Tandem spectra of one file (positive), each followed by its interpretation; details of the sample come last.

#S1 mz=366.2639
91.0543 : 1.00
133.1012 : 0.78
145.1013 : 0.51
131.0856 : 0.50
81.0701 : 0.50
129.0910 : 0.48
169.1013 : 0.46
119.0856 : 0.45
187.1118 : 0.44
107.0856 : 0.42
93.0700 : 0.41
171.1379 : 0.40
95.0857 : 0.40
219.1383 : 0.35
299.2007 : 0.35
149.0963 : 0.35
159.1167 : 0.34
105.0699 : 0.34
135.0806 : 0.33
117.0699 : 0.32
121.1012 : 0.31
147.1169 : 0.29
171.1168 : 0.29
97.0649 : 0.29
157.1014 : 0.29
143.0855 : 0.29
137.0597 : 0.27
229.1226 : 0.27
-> The ion is C21H36NO4+. tR 10.0 min.
Assigned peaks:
m/z 81.0701 C6H9+
m/z 91.0543 C7H7+
m/z 93.0700 C7H9+
m/z 95.0857 C7H11+
m/z 97.0649 C6H9O+
m/z 105.0699 C8H9+
m/z 107.0856 C8H11+
m/z 117.0699 C9H9+
m/z 119.0856 C9H11+
m/z 121.1012 C9H13+
m/z 129.0910 C7H13O2+
m/z 131.0856 C10H11+
m/z 133.1012 C10H13+
m/z 135.0806 C9H11O+
m/z 137.0597 C8H9O2+
m/z 143.0855 C11H11+
m/z 145.1013 C11H13+
m/z 147.1169 C11H15+
m/z 149.0963 C10H13O+
m/z 157.1014 C12H13+
m/z 159.1167 C12H15+
m/z 169.1013 C13H13+
m/z 171.1168 C13H15+
m/z 171.1379 C10H19O2+
m/z 187.1118 C13H15O+
m/z 219.1383 C14H19O2+
m/z 299.2007 C20H27O2+

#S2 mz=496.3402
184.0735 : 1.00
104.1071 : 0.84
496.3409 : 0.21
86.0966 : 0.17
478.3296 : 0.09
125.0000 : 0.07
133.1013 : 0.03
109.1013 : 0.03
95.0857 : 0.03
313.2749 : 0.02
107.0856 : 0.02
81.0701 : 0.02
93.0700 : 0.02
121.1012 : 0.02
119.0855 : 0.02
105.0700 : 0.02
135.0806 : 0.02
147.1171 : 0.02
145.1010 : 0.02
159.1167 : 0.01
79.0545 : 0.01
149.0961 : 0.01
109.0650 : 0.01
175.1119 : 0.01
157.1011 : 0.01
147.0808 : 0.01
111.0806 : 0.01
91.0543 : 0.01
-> Fragments are those of a lysophosphatidylcholine. Mass fits LPC 16:0, C24H50NO7P, as [M+H]+. tR 10.1 min.
Assigned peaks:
m/z 86.0966 C5H12N+
m/z 104.1071 C5H14NO+
m/z 125.0000 C2H6O4P+
m/z 184.0735 C5H15NO4P+
m/z 478.3296 C24H49NO6P+
m/z 496.3409 C24H51NO7P+ (precursor)

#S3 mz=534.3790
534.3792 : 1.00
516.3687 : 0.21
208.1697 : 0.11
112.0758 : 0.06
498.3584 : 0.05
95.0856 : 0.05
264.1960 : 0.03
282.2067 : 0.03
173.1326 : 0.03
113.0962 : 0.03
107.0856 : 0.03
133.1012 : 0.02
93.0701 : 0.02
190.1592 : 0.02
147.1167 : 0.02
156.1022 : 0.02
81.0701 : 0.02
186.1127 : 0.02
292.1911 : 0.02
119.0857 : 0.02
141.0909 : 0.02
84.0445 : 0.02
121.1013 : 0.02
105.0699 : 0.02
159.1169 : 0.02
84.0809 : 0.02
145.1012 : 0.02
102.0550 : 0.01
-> The ion is C31H52NO6+. tR 10.1 min.
Assigned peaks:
m/z 81.0701 C6H9+
m/z 84.0445 C4H6NO+
m/z 84.0809 C5H10N+
m/z 93.0701 C7H9+
m/z 95.0856 C7H11+
m/z 102.0550 C4H8NO2+
m/z 105.0699 C8H9+
m/z 107.0856 C8H11+
m/z 112.0758 C6H10NO+
m/z 113.0962 C7H13O+
m/z 119.0857 C9H11+
m/z 121.1013 C9H13+
m/z 133.1012 C10H13+
m/z 141.0909 C8H13O2+
m/z 145.1012 C11H13+
m/z 147.1167 C11H15+
m/z 156.1022 C8H14NO2+
m/z 159.1169 C12H15+
m/z 173.1326 C13H17+
m/z 186.1127 C9H16NO3+
m/z 190.1592 C13H20N+
m/z 208.1697 C13H22NO+
m/z 264.1960 C16H26NO2+
m/z 282.2067 C16H28NO3+
m/z 292.1911 C17H26NO3+
m/z 498.3584 C31H48NO4+
m/z 516.3687 C31H50NO5+
m/z 534.3792 C31H52NO6+ (precursor)

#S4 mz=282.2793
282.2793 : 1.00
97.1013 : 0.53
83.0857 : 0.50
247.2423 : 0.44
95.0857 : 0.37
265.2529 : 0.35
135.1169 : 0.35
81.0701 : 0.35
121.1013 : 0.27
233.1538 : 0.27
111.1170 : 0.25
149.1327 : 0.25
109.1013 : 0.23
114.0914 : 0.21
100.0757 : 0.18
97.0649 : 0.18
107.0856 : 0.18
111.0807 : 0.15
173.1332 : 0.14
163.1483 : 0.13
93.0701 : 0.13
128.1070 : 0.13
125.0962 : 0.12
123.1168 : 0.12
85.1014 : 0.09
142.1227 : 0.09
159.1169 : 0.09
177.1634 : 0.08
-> The ion is C18H36NO+. Class: Fatty Acyls. tR 10.1 min.
Assigned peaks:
m/z 81.0701 C6H9+
m/z 83.0857 C6H11+
m/z 85.1014 C6H13+
m/z 93.0701 C7H9+
m/z 95.0857 C7H11+
m/z 97.0649 C6H9O+
m/z 97.1013 C7H13+
m/z 100.0757 C5H10NO+
m/z 107.0856 C8H11+
m/z 109.1013 C8H13+
m/z 111.0807 C7H11O+
m/z 111.1170 C8H15+
m/z 114.0914 C6H12NO+
m/z 121.1013 C9H13+
m/z 123.1168 C9H15+
m/z 125.0962 C8H13O+
m/z 128.1070 C7H14NO+
m/z 135.1169 C10H15+
m/z 142.1227 C8H16NO+
m/z 149.1327 C11H17+
m/z 247.2423 C18H31+
m/z 265.2529 C18H33O+
m/z 282.2793 C18H36NO+ (precursor)

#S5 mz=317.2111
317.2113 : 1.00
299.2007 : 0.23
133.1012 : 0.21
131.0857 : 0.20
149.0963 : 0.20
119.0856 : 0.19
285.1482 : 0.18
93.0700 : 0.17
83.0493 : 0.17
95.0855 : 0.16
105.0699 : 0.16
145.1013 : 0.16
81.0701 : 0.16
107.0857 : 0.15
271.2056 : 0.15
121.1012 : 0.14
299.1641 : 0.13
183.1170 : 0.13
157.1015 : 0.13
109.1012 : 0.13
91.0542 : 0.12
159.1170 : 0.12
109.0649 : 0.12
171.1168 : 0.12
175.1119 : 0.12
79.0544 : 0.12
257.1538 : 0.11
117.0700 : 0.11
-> The ion is C20H29O3+. tR 10.1 min.
Assigned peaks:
m/z 79.0544 C6H7+
m/z 81.0701 C6H9+
m/z 83.0493 C5H7O+
m/z 91.0542 C7H7+
m/z 93.0700 C7H9+
m/z 95.0855 C7H11+
m/z 105.0699 C8H9+
m/z 107.0857 C8H11+
m/z 109.0649 C7H9O+
m/z 109.1012 C8H13+
m/z 117.0700 C9H9+
m/z 119.0856 C9H11+
m/z 121.1012 C9H13+
m/z 131.0857 C10H11+
m/z 133.1012 C10H13+
m/z 145.1013 C11H13+
m/z 149.0963 C10H13O+
m/z 157.1015 C12H13+
m/z 159.1170 C12H15+
m/z 171.1168 C13H15+
m/z 175.1119 C12H15O+
m/z 183.1170 C14H15+
m/z 257.1538 C17H21O2+
m/z 271.2056 C19H27O+
m/z 299.2007 C20H27O2+
m/z 317.2113 C20H29O3+ (precursor)

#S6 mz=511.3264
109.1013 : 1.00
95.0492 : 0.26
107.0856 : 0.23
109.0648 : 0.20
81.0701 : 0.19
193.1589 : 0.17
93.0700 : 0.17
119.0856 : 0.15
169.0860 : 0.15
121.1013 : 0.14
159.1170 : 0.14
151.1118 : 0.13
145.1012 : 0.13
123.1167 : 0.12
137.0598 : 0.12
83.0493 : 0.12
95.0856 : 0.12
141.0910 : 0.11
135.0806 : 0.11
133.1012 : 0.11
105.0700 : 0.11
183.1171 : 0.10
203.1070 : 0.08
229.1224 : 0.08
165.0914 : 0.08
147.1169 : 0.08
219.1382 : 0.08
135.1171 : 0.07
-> C28H47O8+; most likely C28H46O8 as [M+H]+. No structure assigned. tR 10.1 min.
Assigned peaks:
m/z 81.0701 C6H9+
m/z 83.0493 C5H7O+
m/z 93.0700 C7H9+
m/z 95.0492 C6H7O+
m/z 95.0856 C7H11+
m/z 105.0700 C8H9+
m/z 107.0856 C8H11+
m/z 109.0648 C7H9O+
m/z 109.1013 C8H13+
m/z 119.0856 C9H11+
m/z 121.1013 C9H13+
m/z 123.1167 C9H15+
m/z 133.1012 C10H13+
m/z 135.0806 C9H11O+
m/z 135.1171 C10H15+
m/z 137.0598 C8H9O2+
m/z 141.0910 C8H13O2+
m/z 145.1012 C11H13+
m/z 147.1169 C11H15+
m/z 151.1118 C10H15O+
m/z 159.1170 C12H15+
m/z 165.0914 C10H13O2+
m/z 169.0860 C9H13O3+
m/z 183.1171 C14H15+
m/z 193.1589 C13H21O+
m/z 203.1070 C13H15O2+
m/z 219.1382 C14H19O2+
m/z 229.1224 C15H17O2+

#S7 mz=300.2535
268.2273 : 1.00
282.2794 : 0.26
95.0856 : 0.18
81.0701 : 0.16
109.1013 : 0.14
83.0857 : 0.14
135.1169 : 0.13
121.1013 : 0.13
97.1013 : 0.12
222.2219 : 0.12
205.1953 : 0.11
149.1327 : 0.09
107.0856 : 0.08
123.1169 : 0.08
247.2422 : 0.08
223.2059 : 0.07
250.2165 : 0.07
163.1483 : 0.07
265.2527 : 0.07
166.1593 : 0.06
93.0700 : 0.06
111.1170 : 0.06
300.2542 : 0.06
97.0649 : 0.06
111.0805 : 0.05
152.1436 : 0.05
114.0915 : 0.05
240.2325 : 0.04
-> C17H34NO3+; most likely C17H33NO3 as [M+H]+. No structure assigned. tR 10.2 min.
Assigned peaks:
m/z 81.0701 C6H9+
m/z 83.0857 C6H11+
m/z 93.0700 C7H9+
m/z 95.0856 C7H11+
m/z 97.0649 C6H9O+
m/z 97.1013 C7H13+
m/z 107.0856 C8H11+
m/z 109.1013 C8H13+
m/z 111.0805 C7H11O+
m/z 111.1170 C8H15+
m/z 114.0915 C6H12NO+
m/z 121.1013 C9H13+
m/z 123.1169 C9H15+
m/z 135.1169 C10H15+
m/z 149.1327 C11H17+
m/z 152.1436 C10H18N+
m/z 163.1483 C12H19+
m/z 166.1593 C11H20N+
m/z 205.1953 C15H25+
m/z 222.2219 C15H28N+
m/z 223.2059 C15H27O+
m/z 240.2325 C15H30NO+
m/z 250.2165 C16H28NO+
m/z 268.2273 C16H30NO2+
m/z 300.2542 C17H34NO3+ (precursor)

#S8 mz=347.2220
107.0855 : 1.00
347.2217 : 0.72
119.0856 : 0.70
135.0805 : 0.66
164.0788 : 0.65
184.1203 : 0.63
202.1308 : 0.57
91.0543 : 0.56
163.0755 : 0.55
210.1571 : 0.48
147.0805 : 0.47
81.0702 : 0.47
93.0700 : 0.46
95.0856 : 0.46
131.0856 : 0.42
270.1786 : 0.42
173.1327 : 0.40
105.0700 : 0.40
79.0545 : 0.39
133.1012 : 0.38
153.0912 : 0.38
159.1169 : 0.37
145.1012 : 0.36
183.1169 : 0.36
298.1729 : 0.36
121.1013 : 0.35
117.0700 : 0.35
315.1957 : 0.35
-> The ion is C21H31O4+. tR 10.2 min.
Assigned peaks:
m/z 79.0545 C6H7+
m/z 81.0702 C6H9+
m/z 91.0543 C7H7+
m/z 93.0700 C7H9+
m/z 95.0856 C7H11+
m/z 105.0700 C8H9+
m/z 107.0855 C8H11+
m/z 117.0700 C9H9+
m/z 119.0856 C9H11+
m/z 121.1013 C9H13+
m/z 131.0856 C10H11+
m/z 133.1012 C10H13+
m/z 135.0805 C9H11O+
m/z 145.1012 C11H13+
m/z 147.0805 C10H11O+
m/z 153.0912 C9H13O2+
m/z 159.1169 C12H15+
m/z 163.0755 C10H11O2+
m/z 173.1327 C13H17+
m/z 183.1169 C14H15+
m/z 315.1957 C20H27O3+
m/z 347.2217 C21H31O4+ (precursor)

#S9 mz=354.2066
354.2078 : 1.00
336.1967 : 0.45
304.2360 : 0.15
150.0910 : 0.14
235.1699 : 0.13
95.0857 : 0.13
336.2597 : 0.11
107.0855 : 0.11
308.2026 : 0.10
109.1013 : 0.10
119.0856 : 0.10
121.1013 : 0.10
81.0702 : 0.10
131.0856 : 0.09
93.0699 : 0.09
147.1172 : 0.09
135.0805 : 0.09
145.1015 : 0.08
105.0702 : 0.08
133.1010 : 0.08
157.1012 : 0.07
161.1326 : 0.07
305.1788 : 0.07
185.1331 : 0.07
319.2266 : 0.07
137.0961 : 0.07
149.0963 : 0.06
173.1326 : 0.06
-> The ion is C22H28NO3+. tR 10.2 min.
Assigned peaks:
m/z 81.0702 C6H9+
m/z 93.0699 C7H9+
m/z 95.0857 C7H11+
m/z 105.0702 C8H9+
m/z 107.0855 C8H11+
m/z 109.1013 C8H13+
m/z 119.0856 C9H11+
m/z 121.1013 C9H13+
m/z 131.0856 C10H11+
m/z 133.1010 C10H13+
m/z 135.0805 C9H11O+
m/z 137.0961 C9H13O+
m/z 145.1015 C11H13+
m/z 147.1172 C11H15+
m/z 149.0963 C10H13O+
m/z 150.0910 C9H12NO+
m/z 157.1012 C12H13+
m/z 161.1326 C12H17+
m/z 173.1326 C13H17+
m/z 185.1331 C14H17+
m/z 235.1699 C15H23O2+
m/z 336.1967 C22H26NO2+
m/z 354.2078 C22H28NO3+ (precursor)

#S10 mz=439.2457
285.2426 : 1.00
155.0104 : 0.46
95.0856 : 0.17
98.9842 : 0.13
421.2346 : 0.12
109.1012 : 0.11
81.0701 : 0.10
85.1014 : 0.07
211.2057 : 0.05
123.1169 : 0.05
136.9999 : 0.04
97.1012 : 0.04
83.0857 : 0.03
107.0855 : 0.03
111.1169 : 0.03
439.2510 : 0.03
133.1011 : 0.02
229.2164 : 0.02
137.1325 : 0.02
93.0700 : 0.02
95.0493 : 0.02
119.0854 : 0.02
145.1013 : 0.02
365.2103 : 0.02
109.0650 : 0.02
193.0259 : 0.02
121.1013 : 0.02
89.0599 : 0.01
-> The ion is C20H40O8P+. Class: Glycerophospholipids. tR 10.2 min.
Assigned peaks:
m/z 81.0701 C6H9+
m/z 85.1014 C6H13+
m/z 95.0856 C7H11+
m/z 98.9842 H4O4P+
m/z 109.1012 C8H13+
m/z 123.1169 C9H15+
m/z 155.0104 C3H8O5P+
m/z 211.2057 C14H27O+
m/z 285.2426 C17H33O3+
m/z 421.2346 C20H38O7P+
m/z 439.2510 C20H40O8P+ (precursor)

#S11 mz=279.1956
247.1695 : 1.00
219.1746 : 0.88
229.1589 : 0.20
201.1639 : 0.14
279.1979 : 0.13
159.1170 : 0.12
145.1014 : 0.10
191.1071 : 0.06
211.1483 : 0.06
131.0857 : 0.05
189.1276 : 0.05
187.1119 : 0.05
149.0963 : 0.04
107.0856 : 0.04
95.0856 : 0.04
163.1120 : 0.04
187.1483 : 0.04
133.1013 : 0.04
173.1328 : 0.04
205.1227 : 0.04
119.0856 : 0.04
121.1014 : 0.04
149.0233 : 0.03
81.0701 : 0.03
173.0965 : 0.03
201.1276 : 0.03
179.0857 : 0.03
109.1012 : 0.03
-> The ion is C17H27O3+. tR 10.2 min.
Assigned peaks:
m/z 95.0856 C7H11+
m/z 107.0856 C8H11+
m/z 131.0857 C10H11+
m/z 145.1014 C11H13+
m/z 149.0963 C10H13O+
m/z 159.1170 C12H15+
m/z 163.1120 C11H15O+
m/z 189.1276 C13H17O+
m/z 191.1071 C12H15O2+
m/z 201.1639 C15H21+
m/z 211.1483 C16H19+
m/z 219.1746 C15H23O+
m/z 229.1589 C16H21O+
m/z 247.1695 C16H23O2+
m/z 279.1979 C17H27O3+ (precursor)

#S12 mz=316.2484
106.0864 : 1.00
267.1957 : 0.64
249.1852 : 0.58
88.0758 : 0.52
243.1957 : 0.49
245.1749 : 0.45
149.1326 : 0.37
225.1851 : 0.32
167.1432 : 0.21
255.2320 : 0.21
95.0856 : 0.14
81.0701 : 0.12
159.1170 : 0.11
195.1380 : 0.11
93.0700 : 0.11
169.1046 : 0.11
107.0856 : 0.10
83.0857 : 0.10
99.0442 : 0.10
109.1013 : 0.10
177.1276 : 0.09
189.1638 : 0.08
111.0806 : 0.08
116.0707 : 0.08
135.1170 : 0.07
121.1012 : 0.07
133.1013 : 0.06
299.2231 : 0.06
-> Tentative composition C17H34NO4+. tR 10.2 min.
Assigned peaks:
m/z 81.0701 C6H9+
m/z 83.0857 C6H11+
m/z 93.0700 C7H9+
m/z 95.0856 C7H11+
m/z 99.0442 C5H7O2+
m/z 107.0856 C8H11+
m/z 109.1013 C8H13+
m/z 111.0806 C7H11O+
m/z 121.1012 C9H13+
m/z 133.1013 C10H13+
m/z 135.1170 C10H15+
m/z 149.1326 C11H17+
m/z 159.1170 C12H15+
m/z 167.1432 C11H19O+
m/z 189.1638 C14H21+
m/z 225.1851 C14H25O2+
m/z 243.1957 C14H27O3+
m/z 245.1749 C13H25O4+
m/z 249.1852 C16H25O2+
m/z 255.2320 C16H31O2+
m/z 267.1957 C16H27O3+

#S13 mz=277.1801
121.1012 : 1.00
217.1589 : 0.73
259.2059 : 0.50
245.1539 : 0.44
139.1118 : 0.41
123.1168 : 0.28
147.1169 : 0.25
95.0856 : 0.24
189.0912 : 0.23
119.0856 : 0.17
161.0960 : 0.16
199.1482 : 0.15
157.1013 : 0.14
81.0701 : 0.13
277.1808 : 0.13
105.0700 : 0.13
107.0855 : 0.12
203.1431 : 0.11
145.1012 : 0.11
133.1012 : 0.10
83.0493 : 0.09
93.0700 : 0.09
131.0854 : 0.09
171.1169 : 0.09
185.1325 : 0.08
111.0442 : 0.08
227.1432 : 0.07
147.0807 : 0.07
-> The ion is C17H25O3+. tR 10.2 min.
Assigned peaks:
m/z 81.0701 C6H9+
m/z 83.0493 C5H7O+
m/z 93.0700 C7H9+
m/z 95.0856 C7H11+
m/z 105.0700 C8H9+
m/z 107.0855 C8H11+
m/z 111.0442 C6H7O2+
m/z 119.0856 C9H11+
m/z 121.1012 C9H13+
m/z 123.1168 C9H15+
m/z 131.0854 C10H11+
m/z 133.1012 C10H13+
m/z 139.1118 C9H15O+
m/z 145.1012 C11H13+
m/z 147.0807 C10H11O+
m/z 147.1169 C11H15+
m/z 157.1013 C12H13+
m/z 161.0960 C11H13O+
m/z 171.1169 C13H15+
m/z 185.1325 C14H17+
m/z 189.0912 C12H13O2+
m/z 199.1482 C15H19+
m/z 203.1431 C14H19O+
m/z 217.1589 C15H21O+
m/z 227.1432 C16H19O+
m/z 245.1539 C16H21O2+
m/z 277.1808 C17H25O3+ (precursor)

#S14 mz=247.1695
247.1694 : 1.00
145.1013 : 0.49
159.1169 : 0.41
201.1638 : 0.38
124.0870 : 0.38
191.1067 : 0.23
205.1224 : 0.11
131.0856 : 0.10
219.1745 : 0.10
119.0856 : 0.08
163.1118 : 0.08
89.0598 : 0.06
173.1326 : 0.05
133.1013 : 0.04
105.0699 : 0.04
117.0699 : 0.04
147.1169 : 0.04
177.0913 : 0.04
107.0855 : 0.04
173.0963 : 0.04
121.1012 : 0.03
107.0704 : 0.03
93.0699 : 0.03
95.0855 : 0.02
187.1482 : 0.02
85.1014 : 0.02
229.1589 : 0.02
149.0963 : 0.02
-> The ion is C16H23O2+. tR 10.3 min.
Assigned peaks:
m/z 85.1014 C6H13+
m/z 93.0699 C7H9+
m/z 95.0855 C7H11+
m/z 105.0699 C8H9+
m/z 107.0855 C8H11+
m/z 117.0699 C9H9+
m/z 119.0856 C9H11+
m/z 121.1012 C9H13+
m/z 131.0856 C10H11+
m/z 133.1013 C10H13+
m/z 145.1013 C11H13+
m/z 147.1169 C11H15+
m/z 149.0963 C10H13O+
m/z 159.1169 C12H15+
m/z 163.1118 C11H15O+
m/z 173.0963 C12H13O+
m/z 173.1326 C13H17+
m/z 177.0913 C11H13O2+
m/z 187.1482 C14H19+
m/z 191.1067 C12H15O2+
m/z 201.1638 C15H21+
m/z 205.1224 C13H17O2+
m/z 219.1745 C15H23O+
m/z 229.1589 C16H21O+
m/z 247.1694 C16H23O2+ (precursor)

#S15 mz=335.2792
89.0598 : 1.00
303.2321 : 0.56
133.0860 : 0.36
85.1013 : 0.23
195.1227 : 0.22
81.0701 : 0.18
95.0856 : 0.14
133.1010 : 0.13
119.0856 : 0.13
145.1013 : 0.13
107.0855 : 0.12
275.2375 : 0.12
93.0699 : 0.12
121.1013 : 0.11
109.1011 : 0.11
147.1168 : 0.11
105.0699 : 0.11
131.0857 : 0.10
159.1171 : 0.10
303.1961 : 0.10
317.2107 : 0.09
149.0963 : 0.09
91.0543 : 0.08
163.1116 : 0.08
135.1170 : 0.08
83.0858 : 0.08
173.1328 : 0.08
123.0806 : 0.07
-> C18H39O5+; most likely C18H38O5 as [M+H]+. No structure assigned. tR 10.3 min.
Chance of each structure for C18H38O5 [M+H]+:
2-[2-[2-(2-decoxyethoxy)ethoxy]ethoxy]ethanol, CCCCCCCCCCOCCOCCOCCOCCO, p=0.18
none of these, p=0.82
Assigned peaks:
m/z 81.0701 C6H9+
m/z 83.0858 C6H11+
m/z 85.1013 C6H13+
m/z 91.0543 C7H7+
m/z 93.0699 C7H9+
m/z 95.0856 C7H11+
m/z 105.0699 C8H9+
m/z 107.0855 C8H11+
m/z 109.1011 C8H13+
m/z 119.0856 C9H11+
m/z 121.1013 C9H13+
m/z 123.0806 C8H11O+
m/z 131.0857 C10H11+
m/z 133.1010 C10H13+
m/z 135.1170 C10H15+
m/z 145.1013 C11H13+
m/z 147.1168 C11H15+
m/z 149.0963 C10H13O+
m/z 159.1171 C12H15+
m/z 163.1116 C11H15O+
m/z 173.1328 C13H17+
m/z 195.1227 C8H19O5+

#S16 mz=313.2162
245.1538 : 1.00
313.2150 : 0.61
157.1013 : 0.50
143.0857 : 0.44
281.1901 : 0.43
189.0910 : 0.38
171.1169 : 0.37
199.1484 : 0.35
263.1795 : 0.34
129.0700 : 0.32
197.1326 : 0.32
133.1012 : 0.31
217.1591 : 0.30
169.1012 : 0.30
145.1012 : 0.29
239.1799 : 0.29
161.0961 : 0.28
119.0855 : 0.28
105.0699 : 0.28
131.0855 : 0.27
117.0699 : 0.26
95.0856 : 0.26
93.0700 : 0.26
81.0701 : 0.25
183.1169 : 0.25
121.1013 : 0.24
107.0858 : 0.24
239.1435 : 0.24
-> The ion is C21H29O2+. tR 10.3 min.
Assigned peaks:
m/z 81.0701 C6H9+
m/z 93.0700 C7H9+
m/z 95.0856 C7H11+
m/z 105.0699 C8H9+
m/z 107.0858 C8H11+
m/z 117.0699 C9H9+
m/z 119.0855 C9H11+
m/z 121.1013 C9H13+
m/z 129.0700 C10H9+
m/z 131.0855 C10H11+
m/z 133.1012 C10H13+
m/z 143.0857 C11H11+
m/z 145.1012 C11H13+
m/z 157.1013 C12H13+
m/z 161.0961 C11H13O+
m/z 169.1012 C13H13+
m/z 171.1169 C13H15+
m/z 183.1169 C14H15+
m/z 189.0910 C12H13O2+
m/z 197.1326 C15H17+
m/z 199.1484 C15H19+
m/z 217.1591 C15H21O+
m/z 239.1435 C17H19O+
m/z 239.1799 C18H23+
m/z 245.1538 C16H21O2+
m/z 263.1795 C20H23+
m/z 281.1901 C20H25O+
m/z 313.2150 C21H29O2+ (precursor)

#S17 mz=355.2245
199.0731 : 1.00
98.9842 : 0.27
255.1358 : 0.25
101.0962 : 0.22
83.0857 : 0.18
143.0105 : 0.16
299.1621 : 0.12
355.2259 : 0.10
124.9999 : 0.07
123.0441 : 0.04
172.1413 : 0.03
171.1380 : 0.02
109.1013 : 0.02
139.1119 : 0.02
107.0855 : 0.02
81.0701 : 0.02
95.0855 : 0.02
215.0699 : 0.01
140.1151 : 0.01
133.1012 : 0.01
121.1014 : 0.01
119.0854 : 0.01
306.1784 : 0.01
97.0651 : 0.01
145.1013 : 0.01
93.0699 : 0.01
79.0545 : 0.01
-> C16H36O6P+; most likely C16H35O6P as [M+H]+. No structure assigned. Class: Organic phosphoric acids and derivatives. tR 10.3 min.
Chance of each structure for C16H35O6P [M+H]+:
CCCCOCCOP(=O)(OCCCC)OCCOCCCC (in silico), p=0.22
none of these, p=0.78
Assigned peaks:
m/z 83.0857 C6H11+
m/z 98.9842 H4O4P+
m/z 101.0962 C6H13O+
m/z 124.9999 C2H6O4P+
m/z 143.0105 C2H8O5P+
m/z 199.0731 C6H16O5P+
m/z 255.1358 C10H24O5P+
m/z 299.1621 C12H28O6P+
m/z 355.2259 C16H36O6P+ (precursor)

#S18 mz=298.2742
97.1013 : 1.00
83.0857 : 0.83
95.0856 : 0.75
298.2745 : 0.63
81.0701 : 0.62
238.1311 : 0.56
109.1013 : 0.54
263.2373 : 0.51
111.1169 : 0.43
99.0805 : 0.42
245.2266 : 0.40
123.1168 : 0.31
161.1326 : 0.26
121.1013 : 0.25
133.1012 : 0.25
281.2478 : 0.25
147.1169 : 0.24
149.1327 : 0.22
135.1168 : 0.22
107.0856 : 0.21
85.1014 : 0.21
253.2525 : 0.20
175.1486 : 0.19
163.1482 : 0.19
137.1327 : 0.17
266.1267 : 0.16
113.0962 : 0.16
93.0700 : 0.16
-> The ion is C18H36NO2+. Class: Fatty Acyls. tR 10.3 min.
Assigned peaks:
m/z 81.0701 C6H9+
m/z 83.0857 C6H11+
m/z 85.1014 C6H13+
m/z 93.0700 C7H9+
m/z 95.0856 C7H11+
m/z 97.1013 C7H13+
m/z 99.0805 C6H11O+
m/z 107.0856 C8H11+
m/z 109.1013 C8H13+
m/z 111.1169 C8H15+
m/z 113.0962 C7H13O+
m/z 121.1013 C9H13+
m/z 123.1168 C9H15+
m/z 133.1012 C10H13+
m/z 135.1168 C10H15+
m/z 137.1327 C10H17+
m/z 147.1169 C11H15+
m/z 149.1327 C11H17+
m/z 161.1326 C12H17+
m/z 163.1482 C12H19+
m/z 245.2266 C18H29+
m/z 253.2525 C17H33O+
m/z 263.2373 C18H31O+
m/z 281.2478 C18H33O2+
m/z 298.2745 C18H36NO2+ (precursor)

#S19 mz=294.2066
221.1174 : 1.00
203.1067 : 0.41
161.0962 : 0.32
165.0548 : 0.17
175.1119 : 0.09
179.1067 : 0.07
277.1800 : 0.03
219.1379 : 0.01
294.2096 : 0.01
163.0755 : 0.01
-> The ion is C17H28NO3+. Class: Benzene and substituted derivatives. tR 10.3 min.
Assigned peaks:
m/z 161.0962 C11H13O+
m/z 165.0548 C9H9O3+
m/z 175.1119 C12H15O+
m/z 179.1067 C11H15O2+
m/z 221.1174 C13H17O3+
m/z 294.2096 C17H28NO3+ (precursor)

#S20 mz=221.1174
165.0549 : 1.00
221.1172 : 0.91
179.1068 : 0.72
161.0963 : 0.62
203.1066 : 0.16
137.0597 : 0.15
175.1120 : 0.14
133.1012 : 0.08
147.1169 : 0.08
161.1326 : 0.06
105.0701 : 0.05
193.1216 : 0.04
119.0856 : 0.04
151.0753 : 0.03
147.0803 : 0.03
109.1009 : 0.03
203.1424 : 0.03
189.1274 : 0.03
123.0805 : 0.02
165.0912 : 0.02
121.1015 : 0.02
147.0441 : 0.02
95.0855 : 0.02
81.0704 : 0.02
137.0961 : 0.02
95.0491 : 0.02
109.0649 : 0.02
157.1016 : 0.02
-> The ion is C13H17O3+. tR 10.3 min.
Assigned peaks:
m/z 105.0701 C8H9+
m/z 119.0856 C9H11+
m/z 133.1012 C10H13+
m/z 137.0597 C8H9O2+
m/z 147.1169 C11H15+
m/z 161.0963 C11H13O+
m/z 165.0549 C9H9O3+
m/z 175.1120 C12H15O+
m/z 179.1068 C11H15O2+
m/z 193.1216 C12H17O2+
m/z 203.1066 C13H15O2+
m/z 221.1172 C13H17O3+ (precursor)

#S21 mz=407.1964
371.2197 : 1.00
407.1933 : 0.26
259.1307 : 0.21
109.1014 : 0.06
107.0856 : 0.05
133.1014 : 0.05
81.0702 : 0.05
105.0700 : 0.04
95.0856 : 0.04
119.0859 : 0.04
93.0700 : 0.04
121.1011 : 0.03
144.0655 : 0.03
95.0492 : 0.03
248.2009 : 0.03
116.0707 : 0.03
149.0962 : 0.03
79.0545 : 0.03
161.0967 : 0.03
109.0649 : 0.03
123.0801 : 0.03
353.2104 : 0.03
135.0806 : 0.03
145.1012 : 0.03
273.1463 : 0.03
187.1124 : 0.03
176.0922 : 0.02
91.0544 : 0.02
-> C21H33ClNaO4+; most likely C21H33ClO4 as [M+Na]+. No structure assigned. tR 10.3 min.
Chance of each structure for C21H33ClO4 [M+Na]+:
O=C(O)CCCC=CCC1C(Cl)CC(O)C1C=CC(O)C1CCCCC1, p=0.23
COC(=O)CCCCCCC1C(Cl)CC(O)C1C#CC1(O)CCCCC1, p=0.09
none of these, p=0.68
Assigned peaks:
m/z 81.0702 C6H9+
m/z 95.0856 C7H11+
m/z 105.0700 C8H9+
m/z 107.0856 C8H11+
m/z 109.1014 C8H13+
m/z 133.1014 C10H13+
m/z 259.1307 C14H20NaO3+
m/z 371.2197 C21H32NaO4+
m/z 407.1933 C21H33ClNaO4+ (precursor)

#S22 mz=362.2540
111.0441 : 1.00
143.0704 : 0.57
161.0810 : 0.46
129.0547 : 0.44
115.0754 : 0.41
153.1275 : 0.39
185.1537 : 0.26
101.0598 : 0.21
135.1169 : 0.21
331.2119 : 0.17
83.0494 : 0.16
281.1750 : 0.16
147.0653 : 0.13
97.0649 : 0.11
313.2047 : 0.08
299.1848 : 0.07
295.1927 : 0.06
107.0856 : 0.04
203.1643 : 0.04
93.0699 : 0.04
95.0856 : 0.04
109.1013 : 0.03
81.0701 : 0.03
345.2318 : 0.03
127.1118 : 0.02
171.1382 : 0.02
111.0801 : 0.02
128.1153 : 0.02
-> C18H36NO6+; most likely C18H32O6 as [M+NH4]+. No structure assigned. Class: Fatty Acyls. tR 10.3 min.
Assigned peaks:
m/z 83.0494 C5H7O+
m/z 97.0649 C6H9O+
m/z 101.0598 C5H9O2+
m/z 107.0856 C8H11+
m/z 111.0441 C6H7O2+
m/z 115.0754 C6H11O2+
m/z 129.0547 C6H9O3+
m/z 135.1169 C10H15+
m/z 143.0704 C7H11O3+
m/z 147.0653 C6H11O4+
m/z 153.1275 C10H17O+
m/z 161.0810 C7H13O4+
m/z 185.1537 C11H21O2+
m/z 281.1750 C16H25O4+
m/z 299.1848 C16H27O5+
m/z 331.2119 C17H31O6+

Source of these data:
Source given for the study: Ocean Environmental Samples
Acquired on: Q Exactive
Method: Q Exactive
Data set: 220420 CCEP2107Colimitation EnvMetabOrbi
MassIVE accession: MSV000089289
